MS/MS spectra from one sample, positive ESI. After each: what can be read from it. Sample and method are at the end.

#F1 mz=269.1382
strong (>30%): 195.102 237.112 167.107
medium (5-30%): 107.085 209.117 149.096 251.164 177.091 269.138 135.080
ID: Likely formula C14H20O5 ([M+H]+, ion C14H21O5+). (p = 0.94). Eluted at 9.7 min.
Peak assignments: 107.085 = C8H11+; 135.080 = C9H11O+; 149.096 = C10H13O+; 167.107 = C10H15O2+; 177.091 = C11H13O2+ (loss of C3H8O3); 195.102 = C11H15O3+ (loss of C3H6O2); 209.117 = C12H17O3+ (loss of C2H4O2); 237.112 = C13H17O4+ (loss of CH4O); 269.138 = C14H21O5+ (precursor)

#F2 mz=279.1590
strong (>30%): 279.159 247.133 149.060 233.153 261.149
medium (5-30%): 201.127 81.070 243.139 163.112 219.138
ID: Composition C16H23O4+; not identified further. (p = 1.00). Eluted at 9.7 min.
Peak assignments: 81.070 = C6H9+; 149.060 = C9H9O2+; 163.112 = C11H15O+; 201.127 = C14H17O+ (loss of C2H6O3); 219.138 = C14H19O2+ (loss of C2H4O2); 233.153 = C15H21O2+ (loss of CH2O2); 243.139 = C16H19O2+ (loss of 2 H2O); 247.133 = C15H19O3+ (loss of CH4O); 261.149 = C16H21O3+ (loss of H2O); 279.159 = C16H23O4+ (precursor)

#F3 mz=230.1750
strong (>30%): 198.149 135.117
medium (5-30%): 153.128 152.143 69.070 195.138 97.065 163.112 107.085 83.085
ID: Likely formula C12H23NO3 ([M+H]+, ion C12H24NO3+). Likely class: Fatty Acyls. (p = 0.97). Eluted at 9.7 min.
Peak assignments: 69.070 = C5H9+; 83.085 = C6H11+; 97.065 = C6H9O+; 107.085 = C8H11+; 135.117 = C10H15+ (loss of C2H9NO3); 152.143 = C10H18N+ (loss of C2H6O3); 153.128 = C10H17O+ (loss of C2H7NO2); 163.112 = C11H15O+ (loss of CH9NO2); 195.138 = C12H19O2+ (loss of H2O + NH3); 198.149 = C11H20NO2+ (loss of CH4O)

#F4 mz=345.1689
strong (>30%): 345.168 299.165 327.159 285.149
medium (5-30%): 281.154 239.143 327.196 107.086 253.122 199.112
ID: Composition C20H25O5+; not identified further. (p = 1.00). Eluted at 9.4 min.
Peak assignments: 107.086 = C8H11+; 199.112 = C14H15O+; 239.143 = C17H19O+; 253.122 = C17H17O2+ (loss of C3H8O3); 281.154 = C19H21O2+ (loss of CH2O2 + H2O); 285.149 = C18H21O3+ (loss of C2H4O2); 299.165 = C19H23O3+ (loss of CH2O2); 327.159 = C20H23O4+ (loss of H2O); 345.168 = C20H25O5+ (precursor)

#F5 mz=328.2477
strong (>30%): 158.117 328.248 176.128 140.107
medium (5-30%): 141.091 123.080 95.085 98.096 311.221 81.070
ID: Level 3: C18H33NO4 | [M+H]+ | CC(C)CC1NC(=O)CCCCCCCC(C)OC(=O)CC1O or isomer. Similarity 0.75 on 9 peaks. Eluted at 9.5 min.
Peak assignments: 123.080 = C8H11O+; 140.107 = C8H14NO+; 158.117 = C8H16NO2+; 176.128 = C8H18NO3+; 328.248 = C18H34NO4+ (precursor)

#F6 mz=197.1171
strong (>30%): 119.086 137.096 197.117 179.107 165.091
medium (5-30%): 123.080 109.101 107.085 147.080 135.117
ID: Composition C11H17O3+; not identified further. (p = 1.00). Eluted at 9.6 min.
Peak assignments: 107.085 = C8H11+ (loss of C3H6O3); 109.101 = C8H13+ (loss of C3H4O3); 119.086 = C9H11+ (loss of C2H6O3); 123.080 = C8H11O+ (loss of C3H6O2); 135.117 = C10H15+ (loss of CH2O3); 137.096 = C9H13O+ (loss of C2H4O2); 147.080 = C10H11O+ (loss of CH6O2); 165.091 = C10H13O2+ (loss of CH4O); 179.107 = C11H15O2+ (loss of H2O); 197.117 = C11H17O3+ (precursor)

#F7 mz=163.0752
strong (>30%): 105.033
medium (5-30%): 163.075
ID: Composition C10H11O2+; not identified further. (p = 1.00). Eluted at 9.7 min.
Peak assignments: 105.033 = C7H5O+ (loss of C3H6O); 163.075 = C10H11O2+ (precursor)

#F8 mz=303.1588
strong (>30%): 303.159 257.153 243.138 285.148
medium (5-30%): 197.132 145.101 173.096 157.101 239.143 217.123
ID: Composition C18H23O4+; not identified further. (p = 1.00). Eluted at 9.6 min.
Peak assignments: 145.101 = C11H13+; 157.101 = C12H13+; 173.096 = C12H13O+; 197.132 = C15H17+; 217.123 = C14H17O2+ (loss of C4H6O2); 239.143 = C17H19O+ (loss of CH2O2 + H2O); 243.138 = C16H19O2+ (loss of C2H4O2); 257.153 = C17H21O2+ (loss of CH2O2); 285.148 = C18H21O3+ (loss of H2O); 303.159 = C18H23O4+ (precursor)

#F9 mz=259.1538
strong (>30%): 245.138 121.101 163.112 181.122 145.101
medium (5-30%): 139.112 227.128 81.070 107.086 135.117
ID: Likely formula C13H22O5 ([M+H]+, ion C13H23O5+). (p = 0.93). Eluted at 9.6 min.
Peak assignments: 81.070 = C6H9+; 107.086 = C8H11+; 121.101 = C9H13+; 135.117 = C10H15+; 139.112 = C9H15O+; 145.101 = C11H13+; 163.112 = C11H15O+ (loss of C2H8O4); 181.122 = C11H17O2+ (loss of C2H6O3); 227.128 = C12H19O4+ (loss of CH4O); 245.138 = C12H21O5+ (loss of CH2)

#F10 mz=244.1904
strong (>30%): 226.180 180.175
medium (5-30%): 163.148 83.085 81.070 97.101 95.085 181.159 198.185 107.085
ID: Likely formula C13H25NO3 ([M+H]+, ion C13H26NO3+). Likely class: Fatty Acyls. (p = 0.99). Eluted at 9.4 min.
Peak assignments: 81.070 = C6H9+; 83.085 = C6H11+; 95.085 = C7H11+; 97.101 = C7H13+; 107.085 = C8H11+; 163.148 = C12H19+ (loss of CH7NO3); 180.175 = C12H22N+ (loss of CH2O2 + H2O); 181.159 = C12H21O+ (loss of CH5NO2); 198.185 = C12H24NO+ (loss of CH2O2); 226.180 = C13H24NO2+ (loss of H2O)
Chance of each structure for C13H25NO3 [M+H]+: 13-amino-13-oxotridecanoic acid, NC(=O)CCCCCCCCCCCC(=O)O (in silico), p=0.21; not listed, p=0.79

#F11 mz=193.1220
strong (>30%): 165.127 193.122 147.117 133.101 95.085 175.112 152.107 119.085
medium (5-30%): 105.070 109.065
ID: Composition C12H17O2+; not identified further. (p = 1.00). Eluted at 9.4 min.
Peak assignments: 95.085 = C7H11+ (loss of C5H6O2); 105.070 = C8H9+ (loss of C4H8O2); 109.065 = C7H9O+ (loss of C5H8O); 119.085 = C9H11+ (loss of C3H6O2); 133.101 = C10H13+ (loss of C2H4O2); 147.117 = C11H15+ (loss of CH2O2); 165.127 = C11H17O+ (loss of CO); 175.112 = C12H15O+ (loss of H2O); 193.122 = C12H17O2+ (precursor)

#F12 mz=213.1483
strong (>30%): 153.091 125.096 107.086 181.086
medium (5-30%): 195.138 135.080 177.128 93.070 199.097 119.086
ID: Composition C12H21O3+; not identified further. (p = 1.00). Eluted at 9.8 min.
Peak assignments: 93.070 = C7H9+; 107.086 = C8H11+; 119.086 = C9H11+ (loss of C3H10O3); 125.096 = C8H13O+ (loss of C4H8O2); 135.080 = C9H11O+ (loss of C3H10O2); 153.091 = C9H13O2+ (loss of C3H8O); 177.128 = C12H17O+ (loss of 2 H2O); 195.138 = C12H19O2+ (loss of H2O)

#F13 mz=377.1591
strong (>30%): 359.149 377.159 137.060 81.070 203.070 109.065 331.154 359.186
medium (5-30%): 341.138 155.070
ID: Composition C20H25O7+; not identified further. (p = 1.00). Eluted at 9.6 min.
Peak assignments: 81.070 = C6H9+; 109.065 = C7H9O+; 137.060 = C8H9O2+; 155.070 = C8H11O3+; 203.070 = C12H11O3+; 331.154 = C19H23O5+ (loss of CH2O2); 341.138 = C20H21O5+ (loss of 2 H2O); 359.149 = C20H23O6+ (loss of H2O); 377.159 = C20H25O7+ (precursor)

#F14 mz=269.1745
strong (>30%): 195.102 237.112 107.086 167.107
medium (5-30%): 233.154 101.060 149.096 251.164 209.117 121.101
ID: Composition C15H25O4+; not identified further. (p = 0.99). Eluted at 9.7 min.
Peak assignments: 101.060 = C5H9O2+; 107.086 = C8H11+; 121.101 = C9H13+; 149.096 = C10H13O+; 167.107 = C10H15O2+; 195.102 = C11H15O3+ (loss of C4H10O); 209.117 = C12H17O3+ (loss of C3H8O); 233.154 = C15H21O2+ (loss of 2 H2O); 251.164 = C15H23O3+ (loss of H2O)

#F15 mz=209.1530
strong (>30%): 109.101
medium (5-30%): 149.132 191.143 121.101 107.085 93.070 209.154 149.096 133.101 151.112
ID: Composition C13H21O2+; not identified further. (p = 1.00). Eluted at 9.3 min.
Peak assignments: 93.070 = C7H9+; 107.085 = C8H11+; 109.101 = C8H13+; 121.101 = C9H13+ (loss of C4H8O2); 133.101 = C10H13+ (loss of C3H8O2); 149.096 = C10H13O+ (loss of C3H8O); 149.132 = C11H17+ (loss of C2H4O2); 151.112 = C10H15O+ (loss of C3H6O); 191.143 = C13H19O+ (loss of H2O); 209.154 = C13H21O2+ (precursor)

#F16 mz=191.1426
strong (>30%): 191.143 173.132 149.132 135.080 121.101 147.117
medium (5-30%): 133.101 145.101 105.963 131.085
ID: Composition C13H19O+; not identified further. (p = 1.00). Eluted at 9.2 min.
Peak assignments: 121.101 = C9H13+ (loss of C4H6O); 131.085 = C10H11+ (loss of C3H8O); 133.101 = C10H13+ (loss of C3H6O); 135.080 = C9H11O+ (loss of C4H8); 145.101 = C11H13+ (loss of C2H6O); 147.117 = C11H15+ (loss of C2H4O); 149.132 = C11H17+ (loss of C2H2O); 173.132 = C13H17+ (loss of H2O); 191.143 = C13H19O+ (precursor)
Chance of each structure: 4-(2,6,6-trimethylcyclohex-2-en-1-ylidene)but-3-en-2-one, CC(=O)C=C=C1C(C)=CCCC1(C)C as [M+H]+, p=0.13; hydroxy-beta-ionone, CC(=O)C=CC1=C(C)CC(O)CC1(C)C as [M+H-H2O]+, p=0.06; not listed, p=0.81

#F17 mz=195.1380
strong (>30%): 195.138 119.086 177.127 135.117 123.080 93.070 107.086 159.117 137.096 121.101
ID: Composition C12H19O2+; not identified further. (p = 1.00). Eluted at 9.7 min.
Peak assignments: 93.070 = C7H9+; 107.086 = C8H11+ (loss of C4H8O2); 119.086 = C9H11+ (loss of C3H8O2); 121.101 = C9H13+ (loss of C3H6O2); 123.080 = C8H11O+ (loss of C4H8O); 135.117 = C10H15+ (loss of C2H4O2); 137.096 = C9H13O+ (loss of C3H6O); 159.117 = C12H15+ (loss of 2 H2O); 177.127 = C12H17O+ (loss of H2O); 195.138 = C12H19O2+ (precursor)

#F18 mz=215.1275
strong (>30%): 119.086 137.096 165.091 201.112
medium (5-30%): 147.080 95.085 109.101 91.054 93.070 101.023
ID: Composition C11H19O4+; not identified further. (p = 1.00). Eluted at 9.4 min.
Peak assignments: 91.054 = C7H7+; 93.070 = C7H9+; 95.085 = C7H11+; 101.023 = C4H5O3+; 109.101 = C8H13+; 119.086 = C9H11+ (loss of C2H8O4); 137.096 = C9H13O+ (loss of C2H6O3); 147.080 = C10H11O+ (loss of CH8O3); 165.091 = C10H13O2+ (loss of CH6O2); 201.112 = C10H17O4+ (loss of CH2)

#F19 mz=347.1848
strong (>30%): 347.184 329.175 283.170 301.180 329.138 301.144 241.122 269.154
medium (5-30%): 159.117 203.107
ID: Composition C20H27O5+; not identified further. (p = 1.00). Eluted at 9.6 min.
Peak assignments: 159.117 = C12H15+; 203.107 = C13H15O2+; 241.122 = C16H17O2+; 269.154 = C18H21O2+ (loss of C2H6O3); 283.170 = C19H23O2+ (loss of CH2O2 + H2O); 301.144 = C18H21O4+ (loss of C2H6O); 301.180 = C19H25O3+ (loss of CH2O2); 329.175 = C20H25O4+ (loss of H2O); 347.184 = C20H27O5+ (precursor)

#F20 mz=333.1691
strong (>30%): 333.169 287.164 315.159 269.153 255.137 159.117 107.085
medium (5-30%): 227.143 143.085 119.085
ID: Composition C19H25O5+; not identified further. (p = 1.00). Eluted at 9.5 min.
Peak assignments: 107.085 = C8H11+; 119.085 = C9H11+; 143.085 = C11H11+; 159.117 = C12H15+; 227.143 = C16H19O+; 255.137 = C17H19O2+ (loss of C2H6O3); 269.153 = C18H21O2+ (loss of CH2O2 + H2O); 287.164 = C18H23O3+ (loss of CH2O2); 315.159 = C19H23O4+ (loss of H2O); 333.169 = C19H25O5+ (precursor)

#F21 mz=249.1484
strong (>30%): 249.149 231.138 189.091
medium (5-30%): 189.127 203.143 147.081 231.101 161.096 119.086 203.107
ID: Likely formula C15H20O3 ([M+H]+, ion C15H21O3+). Likely class: Prenol lipids. (p = 0.80). Eluted at 9.8 min.
Peak assignments: 119.086 = C9H11+; 147.081 = C10H11O+; 161.096 = C11H13O+ (loss of C4H8O2); 189.091 = C12H13O2+ (loss of C3H8O); 189.127 = C13H17O+ (loss of C2H4O2); 203.107 = C13H15O2+ (loss of C2H6O); 203.143 = C14H19O+ (loss of CH2O2); 231.138 = C15H19O2+ (loss of H2O); 249.149 = C15H21O3+ (precursor)

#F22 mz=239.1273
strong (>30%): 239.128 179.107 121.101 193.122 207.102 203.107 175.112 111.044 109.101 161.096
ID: Composition C13H19O4+; not identified further. (p = 0.99). Eluted at 9.5 min.
Peak assignments: 109.101 = C8H13+; 111.044 = C6H7O2+; 121.101 = C9H13+; 161.096 = C11H13O+ (loss of C2H6O3); 175.112 = C12H15O+ (loss of CH2O2 + H2O); 179.107 = C11H15O2+ (loss of C2H4O2); 193.122 = C12H17O2+ (loss of CH2O2); 203.107 = C13H15O2+ (loss of 2 H2O); 207.102 = C12H15O3+ (loss of CH4O); 239.128 = C13H19O4+ (precursor)

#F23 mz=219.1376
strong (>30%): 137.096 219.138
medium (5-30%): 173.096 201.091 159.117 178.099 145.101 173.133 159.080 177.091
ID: Composition C14H19O2+; not identified further. (p = 1.00). Eluted at 9.5 min.
Peak assignments: 137.096 = C9H13O+ (loss of C5H6O); 145.101 = C11H13+ (loss of C3H6O2); 159.080 = C11H11O+ (loss of C3H8O); 159.117 = C12H15+ (loss of C2H4O2); 173.096 = C12H13O+ (loss of C2H6O); 173.133 = C13H17+ (loss of CH2O2); 177.091 = C11H13O2+ (loss of C3H6); 219.138 = C14H19O2+ (precursor)

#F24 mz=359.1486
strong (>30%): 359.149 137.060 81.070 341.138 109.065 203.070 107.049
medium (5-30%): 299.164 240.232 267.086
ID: Composition C20H23O6+; not identified further. (p = 1.00). Eluted at 9.7 min.
Peak assignments: 81.070 = C6H9+; 107.049 = C7H7O+; 109.065 = C7H9O+; 137.060 = C8H9O2+; 203.070 = C12H11O3+; 267.086 = C13H15O6+ (loss of C7H8); 341.138 = C20H21O5+ (loss of H2O); 359.149 = C20H23O6+ (precursor)

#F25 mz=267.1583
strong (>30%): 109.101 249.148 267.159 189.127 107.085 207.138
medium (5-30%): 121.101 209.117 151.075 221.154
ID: Composition C15H23O4+; not identified further. (p = 1.00). Eluted at 9.3 min.
Peak assignments: 107.085 = C8H11+; 109.101 = C8H13+; 121.101 = C9H13+; 151.075 = C9H11O2+; 189.127 = C13H17O+ (loss of C2H6O3); 207.138 = C13H19O2+ (loss of C2H4O2); 209.117 = C12H17O3+ (loss of C3H6O); 221.154 = C14H21O2+ (loss of CH2O2); 249.148 = C15H21O3+ (loss of H2O); 267.159 = C15H23O4+ (precursor)

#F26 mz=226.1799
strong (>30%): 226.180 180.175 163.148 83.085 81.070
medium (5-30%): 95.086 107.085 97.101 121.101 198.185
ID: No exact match. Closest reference: FA 13:1;O2 ([M+H-H2O]+ 227.1642), shifted by -0.9840 (+HN -O). (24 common, 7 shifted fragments) That gives C13H24NO2+. Likely change: O replaced by NH (such as acid to amide). Treat the relationship as a lead only. Eluted at 9.5 min.
Peak assignments: 81.070 = C6H9+; 83.085 = C6H11+; 95.086 = C7H11+; 97.101 = C7H13+; 107.085 = C8H11+; 121.101 = C9H13+; 163.148 = C12H19+ (loss of CH5NO2); 180.175 = C12H22N+ (loss of CH2O2); 226.180 = C13H24NO2+ (precursor)

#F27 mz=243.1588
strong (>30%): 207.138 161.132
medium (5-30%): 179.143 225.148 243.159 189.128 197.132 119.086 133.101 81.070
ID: Likely formula C13H22O4 ([M+H]+, ion C13H23O4+). (p = 0.90). Eluted at 9.6 min.
Peak assignments: 81.070 = C6H9+; 119.086 = C9H11+; 133.101 = C10H13+; 161.132 = C12H17+ (loss of CH6O4); 179.143 = C12H19O+ (loss of CH2O2 + H2O); 189.128 = C13H17O+ (loss of 3 H2O); 207.138 = C13H19O2+ (loss of 2 H2O); 225.148 = C13H21O3+ (loss of H2O); 243.159 = C13H23O4+ (precursor)

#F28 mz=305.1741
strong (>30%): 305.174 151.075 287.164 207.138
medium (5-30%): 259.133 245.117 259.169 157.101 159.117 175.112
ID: Composition C18H25O4+; not identified further. (p = 1.00). Eluted at 9.4 min.
Peak assignments: 151.075 = C9H11O2+; 157.101 = C12H13+; 159.117 = C12H15+; 175.112 = C12H15O+; 207.138 = C13H19O2+ (loss of C5H6O2); 245.117 = C15H17O3+ (loss of C3H8O); 259.133 = C16H19O3+ (loss of C2H6O); 259.169 = C17H23O2+ (loss of CH2O2); 287.164 = C18H23O3+ (loss of H2O); 305.174 = C18H25O4+ (precursor)

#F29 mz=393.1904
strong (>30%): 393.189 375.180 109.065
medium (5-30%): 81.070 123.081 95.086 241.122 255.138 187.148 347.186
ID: Composition C21H29O7+; not identified further. (p = 0.98). Eluted at 9.9 min.
Peak assignments: 81.070 = C6H9+; 95.086 = C7H11+; 109.065 = C7H9O+; 123.081 = C8H11O+; 187.148 = C14H19+; 241.122 = C16H17O2+; 255.138 = C17H19O2+; 347.186 = C20H27O5+ (loss of CH2O2); 375.180 = C21H27O6+ (loss of H2O); 393.189 = C21H29O7+ (precursor)

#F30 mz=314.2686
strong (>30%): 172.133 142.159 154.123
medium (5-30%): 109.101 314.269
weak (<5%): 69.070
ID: Composition C18H36NO3+; not identified further. (p = 0.99). Eluted at 9.4 min.
Peak assignments: 69.070 = C5H9+; 109.101 = C8H13+; 142.159 = C9H20N+; 154.123 = C9H16NO+; 172.133 = C9H18NO2+; 314.269 = C18H36NO3+ (precursor)

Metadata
Listed for the study as a whole: Synechococcus, environmental samples
MS platform: Q Exactive
Preparation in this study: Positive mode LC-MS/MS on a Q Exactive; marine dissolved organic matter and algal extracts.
Method: positive mode MS/MS, Q Exactive
Study: DOM Interlab-LCMS 2021 - lab22
